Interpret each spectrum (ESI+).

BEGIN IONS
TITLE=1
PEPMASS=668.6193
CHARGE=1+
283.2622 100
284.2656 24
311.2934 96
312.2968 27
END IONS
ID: Ion formula probably C41H82NO5+. RT 13.9 min.
Peak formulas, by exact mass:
311.2934: C20H39O2+
283.2622: C18H35O2+

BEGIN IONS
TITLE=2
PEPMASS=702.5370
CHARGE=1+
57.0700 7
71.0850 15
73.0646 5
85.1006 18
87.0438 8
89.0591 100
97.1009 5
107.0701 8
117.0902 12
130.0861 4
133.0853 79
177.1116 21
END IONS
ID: Likely formula C35H72O12 ([M+NH4]+, ion C35H76NO12+). Class: Organooxygen compounds. (p = 0.94). RT 11.7 min.
Peak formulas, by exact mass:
177.1116: C8H17O4+
117.0902: C6H13O2+
107.0701: C4H11O3+
97.1009: C7H13+
89.0591: C4H9O2+
87.0438: C4H7O2+
85.1006: C6H13+
73.0646: C4H9O+
71.0850: C5H11+
57.0700: C4H9+
Structure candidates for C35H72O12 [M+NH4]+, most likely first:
CCCCCCCCCCCCCOCCOCCOCCOCCOCCOCCOCCOCCOCCOCCOCCO 30%
CC(C)CCCCCCCCCCOCCOCCOCCOCCOCCOCCOCCOCCOCCOCCOCCO 8%
other 62%

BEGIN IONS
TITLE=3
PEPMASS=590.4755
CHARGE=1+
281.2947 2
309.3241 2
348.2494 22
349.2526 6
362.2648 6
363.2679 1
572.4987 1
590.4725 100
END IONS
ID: Likely formula C34H65NO5 ([M+Na]+, ion C34H65NNaO5+). Class: Carboxylic acids and derivatives. Another ion of the same compound would help confirm this. (p = 0.92). RT 13.8 min.
Peak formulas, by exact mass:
590.4725: C34H65NNaO5+ (precursor)
362.2648: C20H37NNaO3+
348.2494: C19H35NNaO3+

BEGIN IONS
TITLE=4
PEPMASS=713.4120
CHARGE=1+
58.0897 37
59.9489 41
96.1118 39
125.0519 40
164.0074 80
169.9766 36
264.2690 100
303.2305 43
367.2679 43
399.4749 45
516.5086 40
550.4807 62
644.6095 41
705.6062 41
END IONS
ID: No confident match or formula. RT 12.0 min.

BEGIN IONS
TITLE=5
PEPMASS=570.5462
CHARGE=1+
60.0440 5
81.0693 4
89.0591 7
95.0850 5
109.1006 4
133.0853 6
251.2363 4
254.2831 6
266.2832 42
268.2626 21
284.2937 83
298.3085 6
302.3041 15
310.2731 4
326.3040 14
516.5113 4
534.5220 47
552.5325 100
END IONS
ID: Likely formula C35H71NO4 ([M+H]+, ion C35H72NO4+). Class: Sphingolipids. (p = 0.99). RT 13.7 min.
Peak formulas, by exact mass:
552.5325: C35H70NO3+ (loss of H2O)
534.5220: C35H68NO2+ (loss of 2 H2O)
326.3040: C20H40NO2+
302.3041: C18H40NO2+
298.3085: C19H40NO+
284.2937: C18H38NO+
268.2626: C17H34NO+
266.2832: C18H36N+
254.2831: C17H36N+
95.0850: C7H11+
60.0440: C2H6NO+

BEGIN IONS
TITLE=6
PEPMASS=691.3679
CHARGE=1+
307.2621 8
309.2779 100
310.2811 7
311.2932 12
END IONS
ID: Unknown. RT 12.5 min.

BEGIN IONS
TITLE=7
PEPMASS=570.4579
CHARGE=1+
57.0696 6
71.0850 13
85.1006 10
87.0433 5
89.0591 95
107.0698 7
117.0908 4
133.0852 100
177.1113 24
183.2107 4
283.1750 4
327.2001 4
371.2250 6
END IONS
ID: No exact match. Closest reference: Polidocanol, CCCCCCCCCCCCOCCOCCOCCOCCOCCOCCOCCOCCOCCO ([M+NH4]+ 600.4681), shifted by -30.0106 (-CH2O). So [M+NH4]+ of C29H60O9. The link is tentative. RT 11.4 min.
Peak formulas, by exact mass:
327.2001: C14H31O8+
183.2107: C13H27+
177.1113: C8H17O4+
117.0908: C6H13O2+
107.0698: C4H11O3+
89.0591: C4H9O2+
87.0433: C4H7O2+
85.1006: C6H13+
71.0850: C5H11+
57.0696: C4H9+

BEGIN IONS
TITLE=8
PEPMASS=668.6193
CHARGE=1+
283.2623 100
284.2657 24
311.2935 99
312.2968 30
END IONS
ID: Ion formula probably C41H82NO5+. RT 13.0 min.
Peak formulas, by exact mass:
311.2935: C20H39O2+
283.2623: C18H35O2+

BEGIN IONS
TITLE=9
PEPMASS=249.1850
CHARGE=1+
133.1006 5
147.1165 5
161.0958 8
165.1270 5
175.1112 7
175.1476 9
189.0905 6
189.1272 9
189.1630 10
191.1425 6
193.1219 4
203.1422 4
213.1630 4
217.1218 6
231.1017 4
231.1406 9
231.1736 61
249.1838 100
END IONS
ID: Composition C16H25O2+; not identified further. (p = 0.99). RT 14.2 min.
Peak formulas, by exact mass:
249.1838: C16H25O2+ (precursor)
231.1736: C16H23O+ (loss of H2O)
213.1630: C16H21+ (loss of 2 H2O)
203.1422: C14H19O+ (loss of C2H6O)
193.1219: C12H17O2+ (loss of C4H8)
191.1425: C13H19O+ (loss of C3H6O)
189.1630: C14H21+ (loss of C2H4O2)
189.1272: C13H17O+ (loss of C3H8O)
175.1476: C13H19+ (loss of C3H6O2)
175.1112: C12H15O+ (loss of C4H10O)
165.1270: C11H17O+ (loss of C5H8O)
161.0958: C11H13O+ (loss of C5H12O)
147.1165: C11H15+

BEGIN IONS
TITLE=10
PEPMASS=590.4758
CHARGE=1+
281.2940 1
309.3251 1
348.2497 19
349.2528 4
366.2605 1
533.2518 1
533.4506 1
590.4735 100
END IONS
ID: Likely formula C34H65NO5 ([M+Na]+, ion C34H65NNaO5+). Class: Carboxylic acids and derivatives. (p = 0.99). RT 13.5 min.
Peak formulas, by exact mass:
590.4735: C34H65NNaO5+ (precursor)
533.4506: C32H62NaO4+ (loss of C2H3NO)
366.2605: C19H37NNaO4+
348.2497: C19H35NNaO3+
Structure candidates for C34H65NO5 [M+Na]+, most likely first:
CC(C)CCCCCCCCCCCC(=O)OC(CCCCCCCCCCCC(C)C)CC(=O)NCC(=O)O 49%
NAGly 15:0/17:0, CCCCCCCCCCCCCCC(=O)OC(CCCCCCCC)CCCCCCCC(=O)NCC(=O)O 16%
CCCCCCCCCCCCCCC(CC(=O)NCC(=O)O)OC(=O)CCCCCCCCCCCC(C)C 5%
other 30%

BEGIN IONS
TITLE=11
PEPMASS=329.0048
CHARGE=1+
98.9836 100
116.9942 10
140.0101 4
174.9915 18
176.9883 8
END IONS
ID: Not annotated. RT 14.3 min.

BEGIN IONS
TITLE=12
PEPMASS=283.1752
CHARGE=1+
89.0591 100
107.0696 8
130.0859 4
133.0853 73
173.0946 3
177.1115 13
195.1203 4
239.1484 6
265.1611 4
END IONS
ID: Tentative: Hexaethylene glycol (C12H26O7, [M+H]+), OCCOCCOCCOCCOCCOCCO, or a close isomer. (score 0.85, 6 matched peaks). RT 14.2 min.
Peak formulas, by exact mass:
239.1484: C10H23O6+ (loss of C2H4O)
177.1115: C8H17O4+
89.0591: C4H9O2+

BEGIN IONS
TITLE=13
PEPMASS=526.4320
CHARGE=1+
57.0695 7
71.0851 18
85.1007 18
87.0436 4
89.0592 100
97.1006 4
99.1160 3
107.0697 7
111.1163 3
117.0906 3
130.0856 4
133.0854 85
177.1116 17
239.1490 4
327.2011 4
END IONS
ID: Likely formula C27H56O8 ([M+NH4]+, ion C27H60NO8+). Class: Organooxygen compounds. (p = 0.96). RT 11.5 min.
Peak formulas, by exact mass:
107.0697: C4H11O3+
97.1006: C7H13+
85.1007: C6H13+
71.0851: C5H11+
57.0695: C4H9+
Structure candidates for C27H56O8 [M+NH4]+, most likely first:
CCCCCCCCCCCCCOCCOCCOCCOCCOCCOCCOCCO 52%
CC(C)CCCCCCCCCCOCCOCCOCCOCCOCCOCCOCCO 4%
other 44%

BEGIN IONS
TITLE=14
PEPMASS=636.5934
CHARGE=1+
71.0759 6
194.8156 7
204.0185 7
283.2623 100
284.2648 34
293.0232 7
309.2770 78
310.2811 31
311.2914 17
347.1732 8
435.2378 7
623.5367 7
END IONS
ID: Unassigned. RT 12.6 min.

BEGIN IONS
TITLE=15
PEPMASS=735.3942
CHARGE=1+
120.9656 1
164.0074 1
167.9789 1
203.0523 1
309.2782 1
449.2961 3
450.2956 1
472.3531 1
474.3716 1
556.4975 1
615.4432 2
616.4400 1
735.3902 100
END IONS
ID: Not annotated. RT 13.0 min.

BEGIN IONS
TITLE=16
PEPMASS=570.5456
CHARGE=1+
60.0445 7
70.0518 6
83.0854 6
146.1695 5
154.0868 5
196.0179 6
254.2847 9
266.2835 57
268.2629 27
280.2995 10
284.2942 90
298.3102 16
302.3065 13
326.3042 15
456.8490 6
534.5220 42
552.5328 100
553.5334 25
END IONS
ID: Likely formula C35H71NO4 ([M+H]+, ion C35H72NO4+). (p = 0.95). RT 13.8 min.
Peak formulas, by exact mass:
552.5328: C35H70NO3+ (loss of H2O)
534.5220: C35H68NO2+ (loss of 2 H2O)
326.3042: C20H40NO2+
284.2942: C18H38NO+
280.2995: C19H38N+
268.2629: C17H34NO+
266.2835: C18H36N+
83.0854: C6H11+
60.0445: C2H6NO+

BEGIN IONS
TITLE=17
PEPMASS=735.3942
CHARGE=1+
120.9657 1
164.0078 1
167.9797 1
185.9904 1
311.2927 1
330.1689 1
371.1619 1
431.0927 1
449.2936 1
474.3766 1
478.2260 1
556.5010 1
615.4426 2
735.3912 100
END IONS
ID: Unassigned. RT 13.1 min.

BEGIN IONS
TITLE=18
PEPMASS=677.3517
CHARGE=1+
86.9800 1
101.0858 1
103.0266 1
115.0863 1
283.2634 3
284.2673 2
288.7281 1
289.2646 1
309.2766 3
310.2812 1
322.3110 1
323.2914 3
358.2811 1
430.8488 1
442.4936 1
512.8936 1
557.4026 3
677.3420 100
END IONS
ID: Not annotated. RT 13.8 min.

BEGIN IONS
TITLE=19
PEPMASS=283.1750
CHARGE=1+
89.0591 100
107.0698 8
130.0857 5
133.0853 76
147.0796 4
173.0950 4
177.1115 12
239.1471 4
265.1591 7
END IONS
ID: Level 3: C12H26O7 | [M+H]+ | Hexaethylene glycol or isomer | C(COCCOCCO)OCCOCCOCCO. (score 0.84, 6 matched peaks). RT 14.1 min.
Peak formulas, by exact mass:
239.1471: C10H23O6+ (loss of C2H4O)
177.1115: C8H17O4+
89.0591: C4H9O2+

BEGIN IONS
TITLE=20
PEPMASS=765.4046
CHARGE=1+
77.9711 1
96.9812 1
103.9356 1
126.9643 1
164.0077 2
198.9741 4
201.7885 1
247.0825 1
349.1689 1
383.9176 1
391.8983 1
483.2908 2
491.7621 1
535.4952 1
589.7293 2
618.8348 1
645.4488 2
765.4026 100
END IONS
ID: No confident match or formula. RT 13.6 min.

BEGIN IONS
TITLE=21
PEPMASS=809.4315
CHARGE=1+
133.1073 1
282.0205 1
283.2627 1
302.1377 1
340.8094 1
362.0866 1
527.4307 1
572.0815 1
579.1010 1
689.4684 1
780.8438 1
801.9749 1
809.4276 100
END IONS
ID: Unassigned. RT 13.0 min.

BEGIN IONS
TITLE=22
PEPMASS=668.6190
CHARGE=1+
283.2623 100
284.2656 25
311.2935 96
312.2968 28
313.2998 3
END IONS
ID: Ion formula probably C41H82NO5+. RT 13.7 min.
Peak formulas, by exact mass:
311.2935: C20H39O2+
283.2623: C18H35O2+

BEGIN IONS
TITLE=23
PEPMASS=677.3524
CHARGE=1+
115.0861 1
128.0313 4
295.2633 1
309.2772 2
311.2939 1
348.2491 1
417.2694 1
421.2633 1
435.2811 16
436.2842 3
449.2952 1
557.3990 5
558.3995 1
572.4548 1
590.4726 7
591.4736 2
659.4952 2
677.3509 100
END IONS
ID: Unknown. RT 13.0 min.

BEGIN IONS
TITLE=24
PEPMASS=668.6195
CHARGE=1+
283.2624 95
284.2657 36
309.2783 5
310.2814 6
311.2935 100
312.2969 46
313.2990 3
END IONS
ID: Ion formula probably C41H82NO5+. RT 12.9 min.
Peak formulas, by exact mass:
311.2935: C20H39O2+
309.2783: C20H37O2+
283.2624: C18H35O2+

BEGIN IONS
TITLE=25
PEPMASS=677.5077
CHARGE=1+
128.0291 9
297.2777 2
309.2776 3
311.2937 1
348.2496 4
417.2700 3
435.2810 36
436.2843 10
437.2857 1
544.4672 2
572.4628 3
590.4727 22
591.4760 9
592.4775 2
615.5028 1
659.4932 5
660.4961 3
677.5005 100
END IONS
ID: Likely formula C37H70N2O7 ([M+Na]+, ion C37H70N2NaO7+). Class: Carboxylic acids and derivatives. (p = 0.99). RT 12.7 min.
Peak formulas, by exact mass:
677.5005: C37H70N2NaO7+ (precursor)
659.4932: C37H68N2NaO6+ (loss of H2O)
615.5028: C36H68N2NaO4+ (loss of CH2O3)
590.4727: C34H65NNaO5+ (loss of C3H5NO2)
544.4672: C33H63NNaO3+
435.2810: C22H40N2NaO5+
417.2700: C22H38N2NaO4+
348.2496: C19H35NNaO3+
309.2776: C20H37O2+
297.2777: C19H37O2+
Structure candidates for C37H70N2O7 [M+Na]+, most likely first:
CC(C)CCCCCCCCCCCC(=O)OC(CCCCCCCCCCCC(C)C)CC(=O)NCC(=O)NC(CO)C(=O)O 48%
NAGlySer 15:0/17:0, CCCCCCCCCCCCCCC(=O)OC(CCCCCCCC)CCCCCCCC(=O)NCC(=O)NC(CO)C(=O)O 7%
CCCC(C)CCCCCCCCCC(CC(=O)NCC(=O)NC(CO)C(=O)O)OC(=O)CCCCCCCCCCCC(C)C 5%
other 40%

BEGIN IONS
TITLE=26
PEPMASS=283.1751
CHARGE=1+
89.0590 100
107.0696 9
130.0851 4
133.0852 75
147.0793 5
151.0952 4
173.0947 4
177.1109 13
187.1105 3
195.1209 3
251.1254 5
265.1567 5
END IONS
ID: Tentative: Hexaethylene glycol (C12H26O7, [M+H]+), OCCOCCOCCOCCOCCOCCO, or a close isomer. (Organic oxygen compounds / Organooxygen compounds). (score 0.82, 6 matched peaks). RT 14.4 min.
Peak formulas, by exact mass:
195.1209: C8H19O5+ (loss of C4H8O2)
177.1109: C8H17O4+
151.0952: C6H15O4+
89.0590: C4H9O2+

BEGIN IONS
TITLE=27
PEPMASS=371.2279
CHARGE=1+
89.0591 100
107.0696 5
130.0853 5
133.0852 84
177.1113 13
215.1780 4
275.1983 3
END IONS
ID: Octaethylene glycol, OCCOCCOCCOCCOCCOCCOCCOCCO or a close isomer (C16H34O9, [M+H]+). Class: Organooxygen compounds. (p = 0.92). RT 14.3 min.
Peak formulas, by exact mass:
177.1113: C8H17O4+
107.0696: C4H11O3+
89.0591: C4H9O2+
Structure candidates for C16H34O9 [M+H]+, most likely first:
Octaethylene glycol, OCCOCCOCCOCCOCCOCCOCCOCCO 45%
other 55%

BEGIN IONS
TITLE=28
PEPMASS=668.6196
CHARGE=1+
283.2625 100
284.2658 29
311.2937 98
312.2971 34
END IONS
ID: Ion formula probably C41H82NO5+. RT 13.7 min.
Peak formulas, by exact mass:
311.2937: C20H39O2+
283.2625: C18H35O2+

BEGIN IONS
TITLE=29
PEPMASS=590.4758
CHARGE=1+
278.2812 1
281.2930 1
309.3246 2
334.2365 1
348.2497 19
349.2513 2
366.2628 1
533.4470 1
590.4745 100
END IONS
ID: Likely formula C34H65NO5 ([M+Na]+, ion C34H65NNaO5+). (p = 0.98). RT 13.5 min.
Peak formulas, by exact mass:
590.4745: C34H65NNaO5+ (precursor)
366.2628: C21H36NO4+
348.2497: C19H35NNaO3+
Structure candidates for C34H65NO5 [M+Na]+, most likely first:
CC(C)CCCCCCCCCCCC(=O)OC(CCCCCCCCCCCC(C)C)CC(=O)NCC(=O)O 49%
NAGly 15:0/17:0, CCCCCCCCCCCCCCC(=O)OC(CCCCCCCC)CCCCCCCC(=O)NCC(=O)O 16%
CCCCCCCCCCCCCCC(CC(=O)NCC(=O)O)OC(=O)CCCCCCCCCCCC(C)C 5%
other 30%

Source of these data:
Source given for the study: environmental samples
Acquired on: LTQ Orbitrap Elite
Preparation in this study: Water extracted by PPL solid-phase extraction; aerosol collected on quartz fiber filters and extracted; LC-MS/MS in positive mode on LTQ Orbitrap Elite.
Sample: material: seawater or river water; setting: river water (Tijuana River); latitude and longitude as deposited: 32.55 N, 117.08 W; method: LC-MS/MS positive mode, LTQ Orbitrap Elite; extract: PPL solid-phase extraction; site: Tijuana River
Study: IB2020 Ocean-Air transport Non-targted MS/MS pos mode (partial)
